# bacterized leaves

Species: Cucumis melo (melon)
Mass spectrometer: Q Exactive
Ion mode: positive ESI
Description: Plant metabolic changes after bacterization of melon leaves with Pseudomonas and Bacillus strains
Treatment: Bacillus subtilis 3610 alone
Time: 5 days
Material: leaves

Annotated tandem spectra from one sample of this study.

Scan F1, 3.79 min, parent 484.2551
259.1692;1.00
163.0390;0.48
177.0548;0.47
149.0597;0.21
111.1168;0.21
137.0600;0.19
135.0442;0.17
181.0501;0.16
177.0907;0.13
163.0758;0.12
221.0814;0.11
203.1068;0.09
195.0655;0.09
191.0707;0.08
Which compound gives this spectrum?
Likely formula C24H34O9 ([M+NH4]+, ion C24H38NO9+).
Fragment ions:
111.1168: C8H15+
135.0442: C8H7O2+
137.0600: C8H9O2+
149.0597: C9H9O2+
163.0390: C9H7O3+
163.0758: C10H11O2+
177.0548: C10H9O3+
177.0907: C11H13O2+
181.0501: C9H9O4+
191.0707: C11H11O3+
195.0655: C10H11O4+
203.1068: C13H15O2+
221.0814: C12H13O4+
259.1692: C17H23O2+

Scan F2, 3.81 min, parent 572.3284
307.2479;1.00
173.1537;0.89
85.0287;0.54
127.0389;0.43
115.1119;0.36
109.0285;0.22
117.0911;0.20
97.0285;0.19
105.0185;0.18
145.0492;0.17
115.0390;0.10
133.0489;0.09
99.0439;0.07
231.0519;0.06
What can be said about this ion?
Likely formula C25H46O13 ([M+NH4]+, ion C25H50NO13+).
Fragment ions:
85.0287: C4H5O2+
97.0285: C5H5O2+
99.0439: C5H7O2+
105.0185: C3H5O4+
109.0285: C6H5O2+
115.0390: C5H7O3+
115.1119: C7H15O+
117.0911: C6H13O2+
127.0389: C6H7O3+
133.0489: C5H9O4+
145.0492: C6H9O4+
173.1537: C10H21O2+
307.2479: C16H35O5+

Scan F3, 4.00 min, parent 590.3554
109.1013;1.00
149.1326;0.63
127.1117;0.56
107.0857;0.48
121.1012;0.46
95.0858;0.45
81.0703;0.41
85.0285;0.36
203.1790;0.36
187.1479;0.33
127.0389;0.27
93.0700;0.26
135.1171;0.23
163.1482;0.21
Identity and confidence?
Likely formula C29H48O11 ([M+NH4]+, ion C29H52NO11+).
Fragment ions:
81.0703: C6H9+
85.0285: C4H5O2+
93.0700: C7H9+
95.0858: C7H11+
107.0857: C8H11+
109.1013: C8H13+
121.1012: C9H13+
127.0389: C6H7O3+
127.1117: C8H15O+
135.1171: C10H15+
149.1326: C11H17+
163.1482: C12H19+
187.1479: C14H19+
203.1790: C15H23+

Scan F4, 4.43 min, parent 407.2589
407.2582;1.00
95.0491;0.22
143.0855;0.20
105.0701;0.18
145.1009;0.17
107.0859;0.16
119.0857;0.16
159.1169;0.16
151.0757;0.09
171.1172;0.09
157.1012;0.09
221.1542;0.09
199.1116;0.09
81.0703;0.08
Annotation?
Tentative composition C27H35O3+.
Fragment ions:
81.0703: C6H9+
95.0491: C6H7O+
105.0701: C8H9+
107.0859: C8H11+
119.0857: C9H11+
143.0855: C11H11+
145.1009: C11H13+
151.0757: C9H11O2+
157.1012: C12H13+
159.1169: C12H15+
171.1172: C13H15+
199.1116: C14H15O+
221.1542: C14H21O2+
407.2582: C27H35O3+ (precursor)

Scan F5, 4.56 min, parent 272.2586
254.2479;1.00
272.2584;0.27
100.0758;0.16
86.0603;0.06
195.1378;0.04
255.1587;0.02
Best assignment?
Likely formula C16H33NO2 ([M+H]+, ion C16H34NO2+).
Fragment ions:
86.0603: C4H8NO+
100.0758: C5H10NO+
254.2479: C16H32NO+
272.2584: C16H34NO2+ (precursor)
Chance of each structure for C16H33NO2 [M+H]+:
CCCCCCCCCCCCN1CCOC(O)C1 (in silico): 0.11
something else: 0.89

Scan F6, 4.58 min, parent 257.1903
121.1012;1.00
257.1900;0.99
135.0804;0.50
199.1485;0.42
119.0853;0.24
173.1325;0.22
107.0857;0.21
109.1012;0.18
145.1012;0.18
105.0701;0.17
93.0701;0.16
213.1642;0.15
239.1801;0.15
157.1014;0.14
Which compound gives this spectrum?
The ion is C18H25O+. Likely class: Prenol lipids.
Fragment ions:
93.0701: C7H9+
105.0701: C8H9+
107.0857: C8H11+
109.1012: C8H13+
119.0853: C9H11+
121.1012: C9H13+
135.0804: C9H11O+
145.1012: C11H13+
157.1014: C12H13+
173.1325: C13H17+
199.1485: C15H19+
213.1642: C16H21+
239.1801: C18H23+
257.1900: C18H25O+ (precursor)

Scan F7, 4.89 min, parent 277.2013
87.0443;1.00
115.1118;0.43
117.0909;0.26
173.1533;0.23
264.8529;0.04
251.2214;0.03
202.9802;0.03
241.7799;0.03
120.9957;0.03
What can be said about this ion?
Likely formula C14H28O5 ([M+H]+, ion C14H29O5+).
Fragment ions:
87.0443: C4H7O2+
115.1118: C7H15O+
117.0909: C6H13O2+
173.1533: C10H21O2+

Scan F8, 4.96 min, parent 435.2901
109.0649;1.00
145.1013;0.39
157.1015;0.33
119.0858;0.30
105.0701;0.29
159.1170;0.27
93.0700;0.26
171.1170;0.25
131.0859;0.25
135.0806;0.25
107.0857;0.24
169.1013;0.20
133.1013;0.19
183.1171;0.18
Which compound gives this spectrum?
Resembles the [M+H]+ spectrum of Drospirenone (CC12CCC(=O)C=C1C1CC1C1C2CCC2(C)C1C1CC1C21CCC(=O)O1, m/z 367.2268); the precursor differs by +C5H8. That gives C29H38O3 ([M+H]+). The link is tentative.
Fragment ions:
105.0701: C8H9+
107.0857: C8H11+
109.0649: C7H9O+
119.0858: C9H11+
131.0859: C10H11+
133.1013: C10H13+
135.0806: C9H11O+
145.1013: C11H13+
157.1015: C12H13+
159.1170: C12H15+
169.1013: C13H13+
171.1170: C13H15+

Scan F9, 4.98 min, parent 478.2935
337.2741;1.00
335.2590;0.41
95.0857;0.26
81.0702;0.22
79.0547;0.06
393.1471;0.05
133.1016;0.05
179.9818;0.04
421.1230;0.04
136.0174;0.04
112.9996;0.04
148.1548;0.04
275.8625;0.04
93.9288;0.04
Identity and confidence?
LPE 18:2, C23H44NO7P, [M+H]+; lysophosphatidylethanolamine by its class-specific fragments.
Fragment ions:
79.0547: C6H7+
81.0702: C6H9+
95.0857: C7H11+
133.1016: C10H13+
335.2590: C21H35O3+
337.2741: C21H37O3+

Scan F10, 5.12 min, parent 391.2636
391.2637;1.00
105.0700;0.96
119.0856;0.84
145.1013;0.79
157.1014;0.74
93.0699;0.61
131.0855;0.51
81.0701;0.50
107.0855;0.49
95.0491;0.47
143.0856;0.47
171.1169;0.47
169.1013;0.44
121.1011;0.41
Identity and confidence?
Tentative composition C27H35O2+.
Fragment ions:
81.0701: C6H9+
93.0699: C7H9+
95.0491: C6H7O+
105.0700: C8H9+
107.0855: C8H11+
119.0856: C9H11+
121.1011: C9H13+
131.0855: C10H11+
143.0856: C11H11+
145.1013: C11H13+
157.1014: C12H13+
169.1013: C13H13+
171.1169: C13H15+
391.2637: C27H35O2+ (precursor)

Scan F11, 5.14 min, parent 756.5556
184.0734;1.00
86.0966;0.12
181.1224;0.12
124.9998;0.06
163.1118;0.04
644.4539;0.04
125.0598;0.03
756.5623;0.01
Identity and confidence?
[M+H]+ of PC 34:3, C42H78NO8P (rule-based lipid annotation). Only the total of carbons and double bonds is known.
Fragment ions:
86.0966: C5H12N+
124.9998: C2H6O4P+
163.1118: C11H15O+
181.1224: C11H17O2+
184.0734: C5H15NO4P+
756.5623: C42H79NO8P+ (precursor)

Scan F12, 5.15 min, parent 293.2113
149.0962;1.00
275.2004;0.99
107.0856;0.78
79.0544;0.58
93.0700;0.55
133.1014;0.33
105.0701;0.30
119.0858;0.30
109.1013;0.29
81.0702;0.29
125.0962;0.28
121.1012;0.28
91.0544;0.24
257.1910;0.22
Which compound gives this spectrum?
The ion is C18H29O3+. Likely class: Fatty Acyls.
Fragment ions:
79.0544: C6H7+
81.0702: C6H9+
91.0544: C7H7+
93.0700: C7H9+
105.0701: C8H9+
107.0856: C8H11+
109.1013: C8H13+
119.0858: C9H11+
121.1012: C9H13+
125.0962: C8H13O+
133.1014: C10H13+
149.0962: C10H13O+
257.1910: C18H25O+
275.2004: C18H27O2+

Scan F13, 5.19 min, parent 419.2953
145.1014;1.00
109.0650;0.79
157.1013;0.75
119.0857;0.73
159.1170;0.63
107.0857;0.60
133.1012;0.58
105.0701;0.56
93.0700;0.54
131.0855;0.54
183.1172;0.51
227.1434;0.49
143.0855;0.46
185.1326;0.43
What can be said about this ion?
Tentative composition C29H39O2+.
Fragment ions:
93.0700: C7H9+
105.0701: C8H9+
107.0857: C8H11+
109.0650: C7H9O+
119.0857: C9H11+
131.0855: C10H11+
133.1012: C10H13+
143.0855: C11H11+
145.1014: C11H13+
157.1013: C12H13+
159.1170: C12H15+
183.1172: C14H15+
185.1326: C14H17+
227.1434: C16H19O+

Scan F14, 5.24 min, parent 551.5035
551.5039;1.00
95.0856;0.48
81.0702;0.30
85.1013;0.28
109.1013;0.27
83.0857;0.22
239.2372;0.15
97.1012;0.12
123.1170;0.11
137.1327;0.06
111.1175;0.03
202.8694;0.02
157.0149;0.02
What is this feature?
The ion is C35H67O4+. Likely class: Glycerolipids.
Fragment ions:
81.0702: C6H9+
83.0857: C6H11+
85.1013: C6H13+
95.0856: C7H11+
97.1012: C7H13+
109.1013: C8H13+
111.1175: C8H15+
123.1170: C9H15+
137.1327: C10H17+
239.2372: C16H31O+
551.5039: C35H67O4+ (precursor)

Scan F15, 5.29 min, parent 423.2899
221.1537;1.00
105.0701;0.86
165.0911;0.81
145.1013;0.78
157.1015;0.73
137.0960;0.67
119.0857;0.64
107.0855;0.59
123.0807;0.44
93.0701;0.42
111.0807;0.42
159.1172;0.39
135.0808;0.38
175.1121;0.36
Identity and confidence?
The ion is C28H39O3+.
Fragment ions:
93.0701: C7H9+
105.0701: C8H9+
107.0855: C8H11+
111.0807: C7H11O+
119.0857: C9H11+
123.0807: C8H11O+
135.0808: C9H11O+
137.0960: C9H13O+
145.1013: C11H13+
157.1015: C12H13+
159.1172: C12H15+
165.0911: C10H13O2+
175.1121: C12H15O+
221.1537: C14H21O2+

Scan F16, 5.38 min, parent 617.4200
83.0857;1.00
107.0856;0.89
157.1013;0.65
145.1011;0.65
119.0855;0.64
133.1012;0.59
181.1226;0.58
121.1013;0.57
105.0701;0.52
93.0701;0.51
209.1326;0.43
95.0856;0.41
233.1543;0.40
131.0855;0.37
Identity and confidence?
Tentative composition C40H57O5+. Likely class: Prenol lipids.
Fragment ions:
83.0857: C6H11+
93.0701: C7H9+
95.0856: C7H11+
105.0701: C8H9+
107.0856: C8H11+
119.0855: C9H11+
121.1013: C9H13+
131.0855: C10H11+
133.1012: C10H13+
145.1011: C11H13+
157.1013: C12H13+
181.1226: C11H17O2+
209.1326: C16H17+
233.1543: C15H21O2+

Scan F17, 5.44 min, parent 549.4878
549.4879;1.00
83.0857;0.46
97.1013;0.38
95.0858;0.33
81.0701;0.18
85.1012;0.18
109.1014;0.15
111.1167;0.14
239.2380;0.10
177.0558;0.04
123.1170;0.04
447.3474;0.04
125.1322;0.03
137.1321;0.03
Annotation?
The ion is C35H65O4+.
Fragment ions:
81.0701: C6H9+
83.0857: C6H11+
85.1012: C6H13+
95.0858: C7H11+
97.1013: C7H13+
109.1014: C8H13+
111.1167: C8H15+
123.1170: C9H15+
125.1322: C9H17+
137.1321: C10H17+
239.2380: C16H31O+
549.4879: C35H65O4+ (precursor)

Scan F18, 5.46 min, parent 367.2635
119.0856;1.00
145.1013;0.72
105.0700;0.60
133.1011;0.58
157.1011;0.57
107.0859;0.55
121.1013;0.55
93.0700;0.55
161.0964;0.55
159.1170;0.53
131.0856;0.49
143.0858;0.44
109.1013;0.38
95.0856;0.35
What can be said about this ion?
The ion is C25H35O2+. Likely class: Prenol lipids.
Fragment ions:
93.0700: C7H9+
95.0856: C7H11+
105.0700: C8H9+
107.0859: C8H11+
109.1013: C8H13+
119.0856: C9H11+
121.1013: C9H13+
131.0856: C10H11+
133.1011: C10H13+
143.0858: C11H11+
145.1013: C11H13+
157.1011: C12H13+
159.1170: C12H15+
161.0964: C11H13O+
Chance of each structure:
CC(C=O)=CC=CC=C(C)C=CC=C(C)C=CC1C(C)=CC(O)CC1(C)C as [M+H]+: 0.19
CC(C=O)=CC=CC=C(C)C=CC=C(C)C=CC1(O)C(C)(C)CCCC1(C)O as [M+H-H2O]+: 0.08
something else: 0.73

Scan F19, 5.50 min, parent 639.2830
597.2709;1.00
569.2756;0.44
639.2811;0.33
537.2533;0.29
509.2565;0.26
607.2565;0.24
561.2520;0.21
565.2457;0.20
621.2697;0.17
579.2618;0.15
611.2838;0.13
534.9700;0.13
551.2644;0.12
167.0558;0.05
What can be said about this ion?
The ion is C36H39N4O7+. Likely class: Tetrapyrroles and derivatives.
Fragment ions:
509.2565: C31H33N4O3+
537.2533: C34H35NO5+•
551.2644: C33H35N4O4+
561.2520: C34H33N4O4+
565.2457: C33H33N4O5+
569.2756: C33H37N4O5+
579.2618: C34H35N4O5+
597.2709: C34H37N4O6+
607.2565: C35H35N4O6+
621.2697: C36H37N4O6+
639.2811: C36H39N4O7+ (precursor)

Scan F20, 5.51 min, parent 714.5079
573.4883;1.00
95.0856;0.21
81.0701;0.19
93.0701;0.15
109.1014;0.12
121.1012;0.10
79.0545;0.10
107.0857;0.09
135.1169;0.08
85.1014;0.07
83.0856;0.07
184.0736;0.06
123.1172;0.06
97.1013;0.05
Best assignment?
The ion is C39H73NO8P+. Likely class: Glycerophospholipids.
Fragment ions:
79.0545: C6H7+
81.0701: C6H9+
83.0856: C6H11+
85.1014: C6H13+
93.0701: C7H9+
95.0856: C7H11+
97.1013: C7H13+
107.0857: C8H11+
109.1014: C8H13+
121.1012: C9H13+
123.1172: C9H15+
135.1169: C10H15+
184.0736: C5H15NO4P+
573.4883: C37H65O4+

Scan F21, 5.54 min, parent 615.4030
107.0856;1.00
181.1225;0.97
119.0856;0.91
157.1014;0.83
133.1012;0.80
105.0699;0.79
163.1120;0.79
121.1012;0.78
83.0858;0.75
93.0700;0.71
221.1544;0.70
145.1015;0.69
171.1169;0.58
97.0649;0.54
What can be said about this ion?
Tentative composition C40H55O5+.
Fragment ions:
83.0858: C6H11+
93.0700: C7H9+
97.0649: C6H9O+
105.0699: C8H9+
107.0856: C8H11+
119.0856: C9H11+
121.1012: C9H13+
133.1012: C10H13+
145.1015: C11H13+
157.1014: C12H13+
163.1120: C11H15O+
171.1169: C13H15+
181.1225: C11H17O2+
221.1544: C14H21O2+

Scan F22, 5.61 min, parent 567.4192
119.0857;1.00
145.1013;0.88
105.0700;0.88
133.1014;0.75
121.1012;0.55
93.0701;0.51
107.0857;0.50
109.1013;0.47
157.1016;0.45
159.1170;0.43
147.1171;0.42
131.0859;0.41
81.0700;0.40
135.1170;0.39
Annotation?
The ion is C40H55O2+. Likely class: Prenol lipids.
Fragment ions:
81.0700: C6H9+
93.0701: C7H9+
105.0700: C8H9+
107.0857: C8H11+
109.1013: C8H13+
119.0857: C9H11+
121.1012: C9H13+
131.0859: C10H11+
133.1014: C10H13+
135.1170: C10H15+
145.1013: C11H13+
147.1171: C11H15+
157.1016: C12H13+
159.1170: C12H15+

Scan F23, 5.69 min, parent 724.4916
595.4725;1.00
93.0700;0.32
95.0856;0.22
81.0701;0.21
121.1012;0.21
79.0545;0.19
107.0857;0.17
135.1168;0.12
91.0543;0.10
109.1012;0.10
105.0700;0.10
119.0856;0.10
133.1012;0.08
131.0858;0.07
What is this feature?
The ion is C38H72NNaO8P+. This ion alone may not settle the call.
Fragment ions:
79.0545: C6H7+
81.0701: C6H9+
91.0543: C7H7+
93.0700: C7H9+
95.0856: C7H11+
105.0700: C8H9+
107.0857: C8H11+
109.1012: C8H13+
119.0856: C9H11+
121.1012: C9H13+
131.0858: C10H11+
133.1012: C10H13+
135.1168: C10H15+

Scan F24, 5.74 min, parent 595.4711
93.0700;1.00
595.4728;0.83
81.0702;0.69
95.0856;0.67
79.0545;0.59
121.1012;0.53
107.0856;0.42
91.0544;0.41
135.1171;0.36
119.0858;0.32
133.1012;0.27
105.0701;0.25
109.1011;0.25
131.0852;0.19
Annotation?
The ion is C39H63O4+. Likely class: Glycerolipids.
Fragment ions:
79.0545: C6H7+
81.0702: C6H9+
91.0544: C7H7+
93.0700: C7H9+
95.0856: C7H11+
105.0701: C8H9+
107.0856: C8H11+
109.1011: C8H13+
119.0858: C9H11+
121.1012: C9H13+
131.0852: C10H11+
133.1012: C10H13+
135.1171: C10H15+
595.4728: C39H63O4+ (precursor)

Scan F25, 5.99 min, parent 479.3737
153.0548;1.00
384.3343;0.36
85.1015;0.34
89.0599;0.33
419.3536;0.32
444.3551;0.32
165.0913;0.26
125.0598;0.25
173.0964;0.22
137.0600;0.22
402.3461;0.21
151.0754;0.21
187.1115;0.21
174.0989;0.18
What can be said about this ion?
Likely formula C29H50O5 ([M+H]+, ion C29H51O5+).
Fragment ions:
85.1015: C6H13+
125.0598: C7H9O2+
137.0600: C8H9O2+
151.0754: C9H11O2+
153.0548: C8H9O3+
165.0913: C10H13O2+
173.0964: C12H13O+
187.1115: C13H15O+
419.3536: C27H47O3+

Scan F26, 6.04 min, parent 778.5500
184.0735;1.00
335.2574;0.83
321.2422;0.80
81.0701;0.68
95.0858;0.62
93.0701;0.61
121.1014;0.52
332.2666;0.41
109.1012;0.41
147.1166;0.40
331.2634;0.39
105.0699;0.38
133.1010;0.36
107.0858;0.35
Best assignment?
Formula only (level 4): ion C44H76NO10+; adduct uncertain.
Fragment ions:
81.0701: C6H9+
93.0701: C7H9+
95.0858: C7H11+
105.0699: C8H9+
107.0858: C8H11+
109.1012: C8H13+
121.1014: C9H13+
133.1010: C10H13+
147.1166: C11H15+
184.0735: C9H12O4+•
321.2422: C20H33O3+
331.2634: C22H35O2+
335.2574: C21H35O3+

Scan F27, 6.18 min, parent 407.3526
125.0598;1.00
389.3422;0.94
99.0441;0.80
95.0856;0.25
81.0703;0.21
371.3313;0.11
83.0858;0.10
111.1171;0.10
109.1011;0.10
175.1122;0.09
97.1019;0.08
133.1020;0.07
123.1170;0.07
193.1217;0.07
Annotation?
The ion is C26H47O3+.
Fragment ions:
81.0703: C6H9+
83.0858: C6H11+
95.0856: C7H11+
97.1019: C7H13+
99.0441: C5H7O2+
109.1011: C8H13+
111.1171: C8H15+
123.1170: C9H15+
125.0598: C7H9O2+
133.1020: C10H13+
175.1122: C12H15O+
193.1217: C12H17O2+
371.3313: C26H43O+
389.3422: C26H45O2+

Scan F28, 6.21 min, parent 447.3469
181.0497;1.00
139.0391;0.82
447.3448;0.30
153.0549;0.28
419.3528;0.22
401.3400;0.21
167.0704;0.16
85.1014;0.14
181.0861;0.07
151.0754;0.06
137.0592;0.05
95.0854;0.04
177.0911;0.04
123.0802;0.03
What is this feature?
Level 4: C28H47O4+.
Fragment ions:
85.1014: C6H13+
95.0854: C7H11+
137.0592: C8H9O2+
139.0391: C7H7O3+
151.0754: C9H11O2+
153.0549: C8H9O3+
167.0704: C9H11O3+
181.0497: C9H9O4+
181.0861: C10H13O3+
401.3400: C27H45O2+
419.3528: C27H47O3+
447.3448: C28H47O4+ (precursor)

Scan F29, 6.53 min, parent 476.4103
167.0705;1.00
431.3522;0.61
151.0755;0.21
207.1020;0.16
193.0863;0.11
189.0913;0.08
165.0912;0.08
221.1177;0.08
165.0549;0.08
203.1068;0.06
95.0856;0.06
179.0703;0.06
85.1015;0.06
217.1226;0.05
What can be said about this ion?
Level 4: C30H53NO3 | [M+H]+.
Fragment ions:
85.1015: C6H13+
95.0856: C7H11+
151.0755: C9H11O2+
165.0549: C9H9O3+
165.0912: C10H13O2+
167.0705: C9H11O3+
179.0703: C10H11O3+
189.0913: C12H13O2+
193.0863: C11H13O3+
203.1068: C13H15O2+
207.1020: C12H15O3+
217.1226: C14H17O2+
221.1177: C13H17O3+
431.3522: C28H47O3+

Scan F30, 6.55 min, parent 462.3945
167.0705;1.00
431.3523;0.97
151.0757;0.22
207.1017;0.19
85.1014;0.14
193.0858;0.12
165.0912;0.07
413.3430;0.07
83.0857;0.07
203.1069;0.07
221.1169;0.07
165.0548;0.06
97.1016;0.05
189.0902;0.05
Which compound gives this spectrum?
Tentative composition C29H52NO3+. This ion alone may not settle the call.
Fragment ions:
83.0857: C6H11+
85.1014: C6H13+
97.1016: C7H13+
151.0757: C9H11O2+
165.0548: C9H9O3+
165.0912: C10H13O2+
167.0705: C9H11O3+
189.0902: C12H13O2+
193.0858: C11H13O3+
203.1069: C13H15O2+
207.1017: C12H15O3+
221.1169: C13H17O3+
413.3430: C28H45O2+
431.3523: C28H47O3+

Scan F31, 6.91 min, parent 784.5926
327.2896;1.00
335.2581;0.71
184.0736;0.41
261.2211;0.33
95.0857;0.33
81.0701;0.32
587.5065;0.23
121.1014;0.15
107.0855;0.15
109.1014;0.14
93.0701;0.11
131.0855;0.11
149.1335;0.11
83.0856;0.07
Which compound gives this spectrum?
The ion is best explained as C44H82NO10+.
Fragment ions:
81.0701: C6H9+
83.0856: C6H11+
93.0701: C7H9+
95.0857: C7H11+
107.0855: C8H11+
109.1014: C8H13+
121.1014: C9H13+
131.0855: C10H11+
149.1335: C11H17+
184.0736: C9H12O4+•
261.2211: C18H29O+
327.2896: C20H39O3+
335.2581: C21H35O3+

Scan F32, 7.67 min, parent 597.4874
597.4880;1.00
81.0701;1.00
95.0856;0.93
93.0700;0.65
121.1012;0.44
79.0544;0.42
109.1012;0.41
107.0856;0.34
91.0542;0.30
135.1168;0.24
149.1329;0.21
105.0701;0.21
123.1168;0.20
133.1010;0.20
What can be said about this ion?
Tentative composition C39H65O4+.
Fragment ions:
79.0544: C6H7+
81.0701: C6H9+
91.0542: C7H7+
93.0700: C7H9+
95.0856: C7H11+
105.0701: C8H9+
107.0856: C8H11+
109.1012: C8H13+
121.1012: C9H13+
123.1168: C9H15+
133.1010: C10H13+
135.1168: C10H15+
149.1329: C11H17+
597.4880: C39H65O4+ (precursor)
